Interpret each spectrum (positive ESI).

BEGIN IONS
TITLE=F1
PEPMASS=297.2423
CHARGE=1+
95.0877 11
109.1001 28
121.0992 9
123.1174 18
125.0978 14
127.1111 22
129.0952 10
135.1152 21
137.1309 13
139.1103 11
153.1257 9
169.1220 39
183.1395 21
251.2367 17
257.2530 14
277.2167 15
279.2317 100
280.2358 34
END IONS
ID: Ion formula C18H33O3+; adduct and structure open. Observed at 399 s.
Peak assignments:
  m/z 109.1001 C8H13+
  m/z 123.1174 C9H15+
  m/z 127.1111 C8H15O+
  m/z 169.1220 C10H17O2+
  m/z 251.2367 C17H31O+ (CH2O2 lost)
  m/z 279.2317 C18H31O2+ (H2O lost)

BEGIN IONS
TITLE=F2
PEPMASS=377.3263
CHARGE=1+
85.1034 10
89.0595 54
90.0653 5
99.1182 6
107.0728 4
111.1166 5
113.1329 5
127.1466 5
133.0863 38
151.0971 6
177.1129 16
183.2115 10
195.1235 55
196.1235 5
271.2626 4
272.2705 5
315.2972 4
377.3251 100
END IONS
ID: Ion C21H45O5+, likely [M+H]+ of C21H44O5; structure open. Class: Organooxygen compounds. Observed at 439 s.
Possible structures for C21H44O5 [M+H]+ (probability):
  2-[2-[2-(2-tridecoxyethoxy)ethoxy]ethoxy]ethanol, CCCCCCCCCCCCCOCCOCCOCCOCCO (43%)
  2-[2-[2-[2-(11-methyldodecoxy)ethoxy]ethoxy]ethoxy]ethanol, CC(C)CCCCCCCCCCOCCOCCOCCOCCO (5%)
  other (52%)
Peak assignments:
  m/z 111.1166 C8H15+
  m/z 113.1329 C8H17+
  m/z 151.0971 C6H15O4+
  m/z 183.2115 C13H27+
  m/z 195.1235 C8H19O5+
  m/z 271.2626 C17H35O2+
  m/z 377.3251 precursor

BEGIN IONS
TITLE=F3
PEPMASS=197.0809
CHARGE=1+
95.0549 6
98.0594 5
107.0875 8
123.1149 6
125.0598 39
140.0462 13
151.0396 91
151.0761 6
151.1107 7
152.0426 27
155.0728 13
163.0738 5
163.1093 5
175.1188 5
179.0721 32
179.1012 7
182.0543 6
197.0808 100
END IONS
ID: Ion formula C10H13O4+; adduct and structure open. Observed at 166 s.
Possible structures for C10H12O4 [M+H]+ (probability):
  beta-Hydroxypropiovanillone, COc1cc(C(=O)CCO)ccc1O (13%)
  other (87%)
Peak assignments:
  m/z 125.0598 C7H9O2+ (C3H4O2 lost)
  m/z 140.0462 C7H8O3+•
  m/z 151.0396 C8H7O3+ (C2H6O lost)
  m/z 151.0761 C9H11O2+ (CH2O2 lost)
  m/z 197.0808 precursor

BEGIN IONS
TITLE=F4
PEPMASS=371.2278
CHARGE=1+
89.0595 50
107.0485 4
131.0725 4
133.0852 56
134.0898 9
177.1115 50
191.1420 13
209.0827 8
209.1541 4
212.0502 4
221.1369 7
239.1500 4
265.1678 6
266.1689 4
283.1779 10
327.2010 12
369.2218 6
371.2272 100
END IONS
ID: Ion formula C16H35O9+; adduct and structure open. Class: Organooxygen compounds. May be an in-source fragment. Observed at 178 s.
Peak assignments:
  m/z 89.0595 C4H9O2+
  m/z 107.0485 C7H7O+
  m/z 133.0852 C6H13O3+
  m/z 177.1115 C8H17O4+
  m/z 191.1420 C13H19O+
  m/z 209.1541 C13H21O2+
  m/z 221.1369 C10H21O5+
  m/z 239.1500 C10H23O6+
  m/z 327.2010 C14H31O8+ (C2H4O lost)

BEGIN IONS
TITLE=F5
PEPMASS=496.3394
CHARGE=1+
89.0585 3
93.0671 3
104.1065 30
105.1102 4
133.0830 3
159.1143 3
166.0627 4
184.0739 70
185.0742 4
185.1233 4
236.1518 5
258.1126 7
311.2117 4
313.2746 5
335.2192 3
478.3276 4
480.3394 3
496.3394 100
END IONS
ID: Ion formula C24H51NO7P+; adduct and structure open. Observed at 370 s.
Peak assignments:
  m/z 104.1065 C5H14NO+
  m/z 166.0627 C5H13NO3P+
  m/z 184.0739 C5H15NO4P+
  m/z 313.2746 C19H37O3+
  m/z 478.3276 C24H49NO6P+ (H2O lost)
  m/z 496.3394 precursor

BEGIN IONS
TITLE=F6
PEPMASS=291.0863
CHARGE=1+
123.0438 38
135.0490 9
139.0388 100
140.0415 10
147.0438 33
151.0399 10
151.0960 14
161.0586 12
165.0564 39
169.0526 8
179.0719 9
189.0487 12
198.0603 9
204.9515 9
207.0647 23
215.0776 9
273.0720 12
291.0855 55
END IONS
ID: Ion formula C15H15O6+; adduct and structure open. Observed at 150 s.
Possible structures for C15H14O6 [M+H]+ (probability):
  epicatechin, Oc1cc(O)c2c(c1)OC(c1ccc(O)c(O)c1)C(O)C2 (32%)
  2-(2,3-dihydroxyphenyl)-3,4-dihydro-2H-chromene-3,5,7-triol, Oc1cc(O)c2c(c1)OC(c1cccc(O)c1O)C(O)C2 (6%)
  3`,4,4`,5,7-Pentahydroxyflavan, Oc1cc(O)c2c(c1)OC(c1ccc(O)c(O)c1)CC2O (4%)
  other (58%)
Peak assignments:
  m/z 123.0438 C7H7O2+
  m/z 139.0388 C7H7O3+
  m/z 147.0438 C9H7O2+
  m/z 151.0399 C8H7O3+
  m/z 161.0586 C10H9O2+
  m/z 207.0647 C11H11O4+ (C4H4O2 lost)
  m/z 291.0855 precursor

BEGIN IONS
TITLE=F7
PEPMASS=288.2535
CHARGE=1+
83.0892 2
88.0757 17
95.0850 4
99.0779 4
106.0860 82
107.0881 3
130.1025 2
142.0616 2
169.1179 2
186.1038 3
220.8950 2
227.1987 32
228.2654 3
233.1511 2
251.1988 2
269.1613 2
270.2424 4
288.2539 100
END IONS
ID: [M+H]+ of C16H33NO3: Lauryl diethanolamide, CCCCCCCCCCCC(=O)N(CCO)CCO, or an isomer much like it. Class: Fatty Acyls. Observed at 333 s.
Possible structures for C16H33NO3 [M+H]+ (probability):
  Lauryl diethanolamide, CCCCCCCCCCCC(=O)N(CCO)CCO (15%)
  other (85%)
Peak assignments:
  m/z 88.0757 C4H10NO+
  m/z 95.0850 C7H11+
  m/z 106.0860 C4H12NO2+
  m/z 227.1987 C14H27O2+ (C2H7NO lost)
  m/z 270.2424 C16H32NO2+ (H2O lost)
  m/z 288.2539 precursor

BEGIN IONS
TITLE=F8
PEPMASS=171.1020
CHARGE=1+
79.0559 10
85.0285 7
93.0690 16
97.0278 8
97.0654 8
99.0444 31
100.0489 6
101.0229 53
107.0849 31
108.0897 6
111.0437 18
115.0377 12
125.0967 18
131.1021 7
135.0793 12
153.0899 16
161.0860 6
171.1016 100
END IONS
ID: Ion C9H15O3+, likely [M+H]+ of C9H14O3; structure open. Observed at 251 s.
Peak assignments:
  m/z 85.0285 C4H5O2+ (C5H10O lost)
  m/z 93.0690 C7H9+ (C2H6O3 lost)
  m/z 97.0278 C5H5O2+ (C4H10O lost)
  m/z 97.0654 C6H9O+ (C3H6O2 lost)
  m/z 99.0444 C5H7O2+ (C4H8O lost)
  m/z 101.0229 C4H5O3+ (C5H10 lost)
  m/z 107.0849 C8H11+ (CH2O2 + H2O lost)
  m/z 111.0437 C6H7O2+ (C3H8O lost)
  m/z 115.0377 C5H7O3+ (C4H8 lost)
  m/z 125.0967 C8H13O+ (CH2O2 lost)
  m/z 135.0793 C9H11O+ (2 H2O lost)
  m/z 153.0899 C9H13O2+ (H2O lost)
  m/z 171.1016 precursor

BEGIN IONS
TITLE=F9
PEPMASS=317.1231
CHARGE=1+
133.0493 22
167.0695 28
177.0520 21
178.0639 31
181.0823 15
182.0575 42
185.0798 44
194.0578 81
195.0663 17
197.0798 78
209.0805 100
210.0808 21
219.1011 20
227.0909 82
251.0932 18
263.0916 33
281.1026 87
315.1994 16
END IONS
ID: Ion C14H21O8+, likely [M+H]+ of C14H20O8; structure open. Observed at 164 s.
Peak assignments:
  m/z 133.0493 C5H9O4+
  m/z 167.0695 C9H11O3+
  m/z 182.0575 C9H10O4+•
  m/z 185.0798 C9H13O4+
  m/z 194.0578 C10H10O4+•
  m/z 195.0663 C10H11O4+
  m/z 197.0798 C10H13O4+
  m/z 209.0805 C11H13O4+
  m/z 219.1011 C13H15O3+ (CH6O5 lost)
  m/z 227.0909 C11H15O5+ (C3H6O3 lost)
  m/z 251.0932 C13H15O5+ (CH6O3 lost)
  m/z 263.0916 C14H15O5+ (3 H2O lost)
  m/z 281.1026 C14H17O6+ (2 H2O lost)

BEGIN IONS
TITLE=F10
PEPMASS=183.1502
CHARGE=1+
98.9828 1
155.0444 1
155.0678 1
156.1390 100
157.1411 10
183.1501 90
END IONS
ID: Ion C10H19N2O+, likely [M+H]+ of C10H18N2O; structure open. Observed at 215 s.
Possible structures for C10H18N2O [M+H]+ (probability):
  2-methyl-2-(oxolan-2-ylmethylamino)butanenitrile, CCC(C)(C#N)NCC1CCCO1 (4%)
  2-(oxolan-2-ylmethylamino)pentanenitrile, CCCC(C#N)NCC1CCCO1 (3%)
  CN(CC1CCCO1)C(C)(C)C#N (3%)
  other (90%)
Peak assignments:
  m/z 156.1390 C9H18NO+ (HCN lost)
  m/z 183.1501 precursor

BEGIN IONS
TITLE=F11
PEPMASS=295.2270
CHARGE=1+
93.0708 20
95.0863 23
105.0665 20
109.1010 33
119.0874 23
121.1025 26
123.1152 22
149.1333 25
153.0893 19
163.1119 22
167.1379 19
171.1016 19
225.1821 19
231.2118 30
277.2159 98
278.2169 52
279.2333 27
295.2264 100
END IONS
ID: Ion formula C18H31O3+; adduct and structure open. Class: Fatty Acyls. Observed at 334 s.
Peak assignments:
  m/z 93.0708 C7H9+
  m/z 95.0863 C7H11+
  m/z 109.1010 C8H13+
  m/z 149.1333 C11H17+
  m/z 163.1119 C11H15O+
  m/z 171.1016 C9H15O3+
  m/z 231.2118 C17H27+ (CH2O2 + H2O lost)
  m/z 277.2159 C18H29O2+ (H2O lost)
  m/z 295.2264 precursor

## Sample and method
Source given for the study: environmental samples
Instrument: maXis
Study design: MS/MS data were collected from surfaces inside houses along a gradient of urbanization in the Amazon. Samples are from walls and floors in kitchens, bedrooms and living rooms of villages.
Material: house surface swab
Setting: houses along an urbanization gradient, Amazon
Dataset: Amazon urbanization - housing analysis
Accession: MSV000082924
